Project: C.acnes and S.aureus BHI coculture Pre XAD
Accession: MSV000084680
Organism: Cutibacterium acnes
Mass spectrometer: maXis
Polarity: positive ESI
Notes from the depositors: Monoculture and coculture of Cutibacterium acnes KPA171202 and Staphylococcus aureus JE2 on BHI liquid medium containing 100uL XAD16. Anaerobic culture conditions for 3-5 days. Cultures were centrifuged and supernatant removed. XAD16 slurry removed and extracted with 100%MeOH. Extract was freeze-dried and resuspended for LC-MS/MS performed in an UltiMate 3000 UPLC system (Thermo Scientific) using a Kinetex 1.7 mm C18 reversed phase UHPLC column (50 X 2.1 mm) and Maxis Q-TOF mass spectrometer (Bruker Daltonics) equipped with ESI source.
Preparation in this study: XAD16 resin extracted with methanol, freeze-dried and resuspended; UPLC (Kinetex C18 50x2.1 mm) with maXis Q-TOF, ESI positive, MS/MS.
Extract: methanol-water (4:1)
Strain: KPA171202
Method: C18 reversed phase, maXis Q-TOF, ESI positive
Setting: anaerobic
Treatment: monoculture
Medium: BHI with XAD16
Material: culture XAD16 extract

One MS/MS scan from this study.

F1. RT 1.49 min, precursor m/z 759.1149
121.0654 501
122.0680 42
136.0618 65 C5H6N5+
138.0928 128 C5H13FNO2+
140.0748 56
207.0823 42
622.0280 999 C17H13FN7O18+
623.0351 146 C17H15N6O20+
624.0356 49
ID: Formula C22H24F2N8O20 ([M+H]+), rings plus double bonds: 14. No structure assigned.
